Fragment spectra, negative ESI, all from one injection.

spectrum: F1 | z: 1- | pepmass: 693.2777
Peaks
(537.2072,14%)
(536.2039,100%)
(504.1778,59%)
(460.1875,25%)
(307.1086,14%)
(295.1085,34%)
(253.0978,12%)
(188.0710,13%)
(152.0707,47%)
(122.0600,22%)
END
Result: Likely formula C35H42N4O11 ([M-H]-, ion C35H41N4O11-). Likely class: Tetrapyrroles and derivatives. Energy setting: 27.5.
Peaks: 536.2039 C28H30N3O8-; 504.1778 C27H26N3O7-; 460.1875 C23H28N2O8-•; 188.0710 C9H8N4O-•; 152.0707 C6H8N4O-•; 122.0600 C5H6N4-•
Candidates for C35H42N4O11 [M-H]-, with the chance of each: COC(=O)C1C(=O)c2c([nH]c(Cc3[nH]c(C=O)c(C)c3CCO)c2C)C1c1[nH]c(C(O)C2NC(=O)C(C(O)CO)=C2C)c(C)c1CCC(=O)O (in silico) (11%); not listed (89%)

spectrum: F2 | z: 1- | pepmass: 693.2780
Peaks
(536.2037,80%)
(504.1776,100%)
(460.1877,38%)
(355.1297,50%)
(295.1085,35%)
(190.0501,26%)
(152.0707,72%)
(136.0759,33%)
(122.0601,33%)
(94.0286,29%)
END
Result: Composition C35H41N4O11-; not identified further. Likely class: Tetrapyrroles and derivatives. Energy setting: 27.5.
Peaks: 536.2037 C28H30N3O8-; 504.1776 C27H26N3O7-; 460.1877 C26H26N3O5-; 190.0501 C8H6N4O2-•; 152.0707 C6H8N4O-•; 136.0759 C6H8N4-•; 122.0601 C5H6N4-•

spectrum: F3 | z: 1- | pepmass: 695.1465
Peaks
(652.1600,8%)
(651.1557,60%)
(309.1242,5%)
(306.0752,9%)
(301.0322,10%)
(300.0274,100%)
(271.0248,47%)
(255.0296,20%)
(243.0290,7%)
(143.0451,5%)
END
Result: Likely formula C30H32O19 ([M-H]-, ion C30H31O19-). Likely class: Flavonoids. Energy setting: 27.5.
Peaks: 300.0274 C15H8O7-•
Candidates for C30H32O19 [M-H]-, with the chance of each: Quercetin 3-(6''-malonylneohesperidoside), CC1OC(OC2C(Oc3c(-c4ccc(O)c(O)c4)oc4cc(O)cc(O)c4c3=O)OC(COC(=O)CC(=O)O)C(O)C2O)C(O)C(O)C1O (49%); not listed (51%)

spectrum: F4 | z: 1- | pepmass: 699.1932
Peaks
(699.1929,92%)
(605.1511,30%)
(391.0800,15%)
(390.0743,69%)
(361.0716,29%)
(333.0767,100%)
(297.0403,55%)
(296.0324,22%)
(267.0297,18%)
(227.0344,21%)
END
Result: Likely formula C34H36O16 ([M-H]-, ion C34H35O16-). Likely class: Flavonoids. Energy setting: 27.5.
Peaks: 699.1929 C34H35O16- (precursor); 605.1511 C28H29O15-; 361.0716 C21H13O6-; 333.0767 C20H13O5-; 297.0403 C16H9O6-

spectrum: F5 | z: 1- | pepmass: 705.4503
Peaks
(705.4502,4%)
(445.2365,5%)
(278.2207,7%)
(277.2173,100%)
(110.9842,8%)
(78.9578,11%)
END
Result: Lipid *OCC(COP(=O)(O)OC)O* with * = 2 chains, 36:6 in total (C40H67O8P, [M-H]-), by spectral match. Sum composition; the individual chains are not resolved. Energy setting: 27.5.
Peaks: 705.4502 C40H66O8P- (precursor); 277.2173 C18H29O2-

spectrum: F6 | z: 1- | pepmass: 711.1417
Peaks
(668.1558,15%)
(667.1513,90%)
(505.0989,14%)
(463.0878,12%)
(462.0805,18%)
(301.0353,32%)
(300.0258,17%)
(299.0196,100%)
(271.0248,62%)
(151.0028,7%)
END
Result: quercetin 3-O-(6''-malonyl-glucoside) 7-O-glucoside, O=C(O)CC(=O)OCC1OC(Oc2c(-c3ccc(O)c(O)c3)oc3cc(OC4OC(CO)C(O)C(O)C4O)cc(O)c3c2=O)C(O)C(O)C1O or a close isomer (C30H32O20, [M-H]-). Likely class: Flavonoids. Energy setting: 27.5.
Peaks: 667.1513 C29H31O18-; 505.0989 C23H21O13-; 462.0805 C21H18O12-•; 301.0353 C15H9O7-
Candidates for C30H32O20 [M-H]-, with the chance of each: quercetin 3-O-(6''-malonyl-glucoside) 7-O-glucoside, O=C(O)CC(=O)OCC1OC(Oc2c(-c3ccc(O)c(O)c3)oc3cc(OC4OC(CO)C(O)C(O)C4O)cc(O)c3c2=O)C(O)C(O)C1O (16%); O=C(O)CC(=O)OCC1OC(Oc2c(-c3ccc(OC4OC(CO)C(O)C(O)C4O)c(O)c3)oc3cc(O)cc(O)c3c2=O)C(O)C(O)C1O (8%); not listed (76%)

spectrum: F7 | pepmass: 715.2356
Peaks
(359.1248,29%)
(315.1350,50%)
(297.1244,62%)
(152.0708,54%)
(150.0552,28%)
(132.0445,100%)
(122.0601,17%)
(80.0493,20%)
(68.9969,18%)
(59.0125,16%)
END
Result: Not annotated. Energy setting: 27.5.

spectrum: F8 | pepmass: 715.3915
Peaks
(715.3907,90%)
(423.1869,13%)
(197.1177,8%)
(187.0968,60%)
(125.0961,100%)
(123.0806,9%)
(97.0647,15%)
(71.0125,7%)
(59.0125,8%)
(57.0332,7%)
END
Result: Unassigned. Energy setting: 27.5.

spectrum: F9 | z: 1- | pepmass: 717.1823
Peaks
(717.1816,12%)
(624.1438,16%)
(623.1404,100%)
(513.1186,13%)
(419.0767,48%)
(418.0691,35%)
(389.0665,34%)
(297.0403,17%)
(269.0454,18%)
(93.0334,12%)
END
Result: Likely formula C37H34O15 ([M-H]-, ion C37H33O15-). Energy setting: 27.5.
Peaks: 717.1816 C37H33O15- (precursor); 623.1404 C31H27O14-; 389.0665 C22H13O7-; 269.0454 C15H9O5-

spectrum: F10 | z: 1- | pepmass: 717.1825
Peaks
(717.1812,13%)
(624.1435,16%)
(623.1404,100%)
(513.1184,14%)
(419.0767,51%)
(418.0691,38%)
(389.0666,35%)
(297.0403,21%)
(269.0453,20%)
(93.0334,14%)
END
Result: Likely formula C37H34O15 ([M-H]-, ion C37H33O15-). Energy setting: 27.5.
Peaks: 717.1812 C37H33O15- (precursor); 623.1404 C31H27O14-; 389.0666 C22H13O7-; 297.0403 C16H9O6-; 269.0453 C15H9O5-

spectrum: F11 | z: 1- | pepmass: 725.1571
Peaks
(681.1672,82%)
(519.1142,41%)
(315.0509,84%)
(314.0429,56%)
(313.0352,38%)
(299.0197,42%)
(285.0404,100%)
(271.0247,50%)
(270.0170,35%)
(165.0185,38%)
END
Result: Likely formula C31H34O20 ([M-H]-, ion C31H33O20-). Likely class: Flavonoids. Energy setting: 27.5.
Peaks: 681.1672 C30H33O18-; 519.1142 C24H23O13-; 315.0509 C16H11O7-; 313.0352 C16H9O7-; 285.0404 C15H9O6-

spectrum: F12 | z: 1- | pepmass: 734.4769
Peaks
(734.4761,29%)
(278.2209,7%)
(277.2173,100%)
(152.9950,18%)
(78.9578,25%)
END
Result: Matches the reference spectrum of *NCCOP(=O)(O)OCC(O)CO* with * = 2 chains, 36:6 in total: C41H70NO8P, ion [M-H]-. The spectrum does not separate it from PE 36:6. Energy setting: 27.5.
Peaks: 734.4761 C41H69NO8P- (precursor); 277.2173 C18H29O2-

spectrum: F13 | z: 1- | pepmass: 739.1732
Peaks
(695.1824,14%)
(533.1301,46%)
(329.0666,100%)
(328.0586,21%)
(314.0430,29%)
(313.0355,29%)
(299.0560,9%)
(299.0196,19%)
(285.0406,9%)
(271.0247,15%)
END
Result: Likely formula C32H36O20 ([M-H]-, ion C32H35O20-). Energy setting: 27.5.
Peaks: 533.1301 C25H25O13-; 329.0666 C17H13O7-; 313.0355 C16H9O7-; 299.0560 C16H11O6-; 285.0406 C15H9O6-

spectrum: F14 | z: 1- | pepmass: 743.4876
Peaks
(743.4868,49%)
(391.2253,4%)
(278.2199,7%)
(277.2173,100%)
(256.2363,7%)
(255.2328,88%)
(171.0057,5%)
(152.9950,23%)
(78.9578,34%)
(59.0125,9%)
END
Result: Level 3: PG 16:0_18:3 | C40H73O10P | [M-H]-. Energy setting: 27.5.
Peaks: 743.4868 C40H72O10P- (precursor); 391.2253 C19H36O6P-; 277.2173 C18H29O2-; 255.2328 C16H31O2-

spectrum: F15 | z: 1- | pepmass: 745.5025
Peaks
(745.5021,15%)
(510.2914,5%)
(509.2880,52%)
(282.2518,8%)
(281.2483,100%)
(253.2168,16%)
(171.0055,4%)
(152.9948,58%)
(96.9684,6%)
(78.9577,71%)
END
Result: PG 16:1_18:1, C40H75O10P, [M-H]-; phosphatidylglycerol (or its isomer BMP) by its class-specific fragments. Double-bond positions are not determined. Energy setting: 27.5.

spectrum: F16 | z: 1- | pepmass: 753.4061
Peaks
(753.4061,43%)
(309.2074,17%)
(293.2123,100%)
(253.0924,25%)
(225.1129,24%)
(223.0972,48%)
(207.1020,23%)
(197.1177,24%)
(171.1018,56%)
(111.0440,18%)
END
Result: Ion C39H52F3N8O4-; neutral C39H53F3N8O4, RDBE 16; structure open. Energy setting: 27.5.
Peaks: 753.4061 C39H52F3N8O4- (precursor); 253.0924 C8H12F3N4O2-

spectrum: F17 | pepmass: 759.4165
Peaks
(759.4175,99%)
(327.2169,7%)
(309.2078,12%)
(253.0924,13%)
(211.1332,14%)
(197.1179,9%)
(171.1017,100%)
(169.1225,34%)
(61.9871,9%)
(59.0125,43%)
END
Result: No annotation. Energy setting: 27.5.

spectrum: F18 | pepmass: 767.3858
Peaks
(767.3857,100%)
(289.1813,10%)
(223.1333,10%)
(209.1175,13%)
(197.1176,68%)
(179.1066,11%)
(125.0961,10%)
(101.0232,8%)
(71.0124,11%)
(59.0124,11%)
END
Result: No annotation. Energy setting: 27.5.

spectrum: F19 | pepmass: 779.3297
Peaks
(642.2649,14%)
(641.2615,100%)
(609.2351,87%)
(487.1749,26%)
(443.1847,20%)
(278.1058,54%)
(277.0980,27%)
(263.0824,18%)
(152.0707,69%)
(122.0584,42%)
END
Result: Unknown. Energy setting: 27.5.

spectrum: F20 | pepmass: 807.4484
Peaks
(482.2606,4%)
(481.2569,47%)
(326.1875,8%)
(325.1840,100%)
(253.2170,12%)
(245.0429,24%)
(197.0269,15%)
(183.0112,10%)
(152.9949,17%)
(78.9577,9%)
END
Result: Unknown. Energy setting: 27.5.

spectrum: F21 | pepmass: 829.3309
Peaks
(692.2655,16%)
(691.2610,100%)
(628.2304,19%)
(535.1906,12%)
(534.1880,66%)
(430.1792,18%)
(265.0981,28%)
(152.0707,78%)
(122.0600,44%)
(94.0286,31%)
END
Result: Not annotated. Energy setting: 27.5.

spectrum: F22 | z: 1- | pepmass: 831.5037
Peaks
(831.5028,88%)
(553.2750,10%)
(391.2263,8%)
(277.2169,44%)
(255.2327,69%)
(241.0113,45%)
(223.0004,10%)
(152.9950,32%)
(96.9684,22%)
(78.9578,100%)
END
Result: phosphatidylinositol; PI 16:0_18:3; C43H77O13P; [M-H]-. Chain lengths come from the fragments; sn-positions and double-bond positions are open. Energy setting: 27.5.
Peaks: 831.5028 C43H76O13P- (precursor); 391.2263 C19H36O6P-; 255.2327 C16H31O2-

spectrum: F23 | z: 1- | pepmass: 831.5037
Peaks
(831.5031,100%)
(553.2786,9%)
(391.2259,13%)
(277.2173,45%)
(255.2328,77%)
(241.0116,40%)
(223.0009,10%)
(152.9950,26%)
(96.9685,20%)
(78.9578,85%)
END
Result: PI 16:0_18:3, C43H77O13P, [M-H]-; phosphatidylinositol by its class-specific fragments. Energy setting: 27.5.
Peaks: 831.5031 C43H76O13P- (precursor); 553.2786 C25H46O11P-; 391.2259 C19H36O6P-; 277.2173 C18H29O2-; 255.2328 C16H31O2-; 241.0116 C6H10O8P-

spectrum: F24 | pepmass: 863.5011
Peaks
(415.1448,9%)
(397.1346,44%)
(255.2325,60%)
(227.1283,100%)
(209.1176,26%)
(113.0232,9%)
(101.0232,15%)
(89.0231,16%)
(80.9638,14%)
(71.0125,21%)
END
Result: Not annotated. Energy setting: 27.5.

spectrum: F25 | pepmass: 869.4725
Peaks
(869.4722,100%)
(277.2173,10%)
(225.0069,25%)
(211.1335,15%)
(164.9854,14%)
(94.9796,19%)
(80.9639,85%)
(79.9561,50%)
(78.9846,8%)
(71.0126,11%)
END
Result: Unknown. Energy setting: 27.5.

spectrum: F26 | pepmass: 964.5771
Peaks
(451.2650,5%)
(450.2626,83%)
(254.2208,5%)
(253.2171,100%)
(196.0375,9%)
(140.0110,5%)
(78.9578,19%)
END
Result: No confident match or formula. Energy setting: 27.5.

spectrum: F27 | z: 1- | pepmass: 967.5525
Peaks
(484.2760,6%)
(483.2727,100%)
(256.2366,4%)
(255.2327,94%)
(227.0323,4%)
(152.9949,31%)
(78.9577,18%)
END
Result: Composition C44H89O18P2-; not identified further. Likely class: Glycerophospholipids. Energy setting: 27.5.
Peaks: 483.2727 C22H44O9P-; 255.2327 C16H31O2-; 227.0323 C6H12O7P-

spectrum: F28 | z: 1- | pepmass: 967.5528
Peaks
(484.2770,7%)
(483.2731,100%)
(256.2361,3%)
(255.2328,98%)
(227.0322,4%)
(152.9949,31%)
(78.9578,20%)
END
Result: Composition C44H89O18P2-; not identified further. Likely class: Glycerophospholipids. Energy setting: 27.5.
Peaks: 483.2731 C22H44O9P-; 255.2328 C16H31O2-

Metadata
Source given for the study: Cucurbita moschata
MS platform: Q Exactive
Project: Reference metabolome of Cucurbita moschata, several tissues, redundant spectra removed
